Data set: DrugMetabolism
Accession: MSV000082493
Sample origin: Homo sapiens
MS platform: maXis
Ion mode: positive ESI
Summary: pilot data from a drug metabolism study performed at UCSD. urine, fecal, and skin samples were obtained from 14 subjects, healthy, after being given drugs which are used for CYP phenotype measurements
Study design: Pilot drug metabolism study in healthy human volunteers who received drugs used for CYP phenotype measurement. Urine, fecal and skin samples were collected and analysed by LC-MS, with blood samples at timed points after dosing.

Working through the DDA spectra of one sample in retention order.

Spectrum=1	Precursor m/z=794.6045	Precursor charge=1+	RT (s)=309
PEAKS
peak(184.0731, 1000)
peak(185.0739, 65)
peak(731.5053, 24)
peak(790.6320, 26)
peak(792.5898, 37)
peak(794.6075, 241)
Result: Level 3: PC O-38:5 | C46H84NO7P | [M+H]+.

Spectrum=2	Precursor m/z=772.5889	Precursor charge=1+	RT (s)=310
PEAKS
peak(184.0726, 1000) C5H15NO4P+
peak(185.0754, 64)
peak(768.5931, 99)
peak(769.5944, 107)
peak(770.5974, 35)
peak(772.5874, 283) C43H83NO8P+ (precursor)
Result: Ion formula C43H83NO8P+; adduct and structure open. (p = 1.00)

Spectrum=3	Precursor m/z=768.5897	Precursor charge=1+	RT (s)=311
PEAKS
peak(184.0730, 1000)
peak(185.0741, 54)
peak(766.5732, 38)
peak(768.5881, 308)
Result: ether phosphatidylcholine; PC O-36:4; C44H82NO7P; [M+H]+.

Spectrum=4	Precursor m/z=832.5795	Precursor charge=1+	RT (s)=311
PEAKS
peak(86.0956, 35)
peak(87.0985, 36)
peak(146.9798, 71) C2H5NaO4P+
peak(184.0725, 1000)
peak(185.0752, 51)
peak(284.0034, 51)
peak(465.7199, 46)
peak(602.3818, 42)
peak(649.5145, 115)
peak(650.5133, 85)
peak(773.5054, 188) C43H75NaO8P+
peak(774.5287, 102)
peak(774.5959, 38)
peak(775.5034, 54)
peak(795.5043, 37)
peak(828.5963, 48)
peak(830.5759, 36)
peak(832.5855, 615) C46H84NNaO8P+ (precursor)
Result: Ion formula C46H84NNaO8P+; adduct and structure open. This ion alone may not settle the call. (p = 0.96)

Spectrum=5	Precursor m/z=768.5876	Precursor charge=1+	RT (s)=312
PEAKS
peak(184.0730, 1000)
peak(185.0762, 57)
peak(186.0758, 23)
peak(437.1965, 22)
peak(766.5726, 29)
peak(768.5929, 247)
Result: Level 3: PC O-36:4 | C44H82NO7P | [M+H]+.

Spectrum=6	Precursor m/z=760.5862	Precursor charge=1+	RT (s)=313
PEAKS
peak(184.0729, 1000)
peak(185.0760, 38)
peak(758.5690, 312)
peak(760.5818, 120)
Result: Fragments are those of a phosphatidylcholine. Mass fits PC 34:1, C42H82NO8P, as [M+H]+.

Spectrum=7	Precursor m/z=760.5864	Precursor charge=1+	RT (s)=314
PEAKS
peak(184.0728, 1000) C5H15NO4P+
peak(185.0761, 56)
peak(757.6194, 29)
peak(758.5692, 297)
peak(760.5840, 98) C42H83NO8P+ (precursor)
Result: C42H83NO8P+; most likely C42H82NO8P as [M+H]+. No structure assigned. (p = 0.96)

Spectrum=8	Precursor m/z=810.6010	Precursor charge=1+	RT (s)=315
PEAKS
peak(184.0728, 1000) C5H15NO4P+
peak(185.0756, 49)
peak(806.5688, 29)
peak(807.5723, 27)
peak(808.5832, 70)
peak(810.6019, 524) C46H85NO8P+ (precursor)
Result: Fragments are those of a phosphatidylcholine. Mass fits PC 38:4, C46H84NO8P, as [M+H]+.
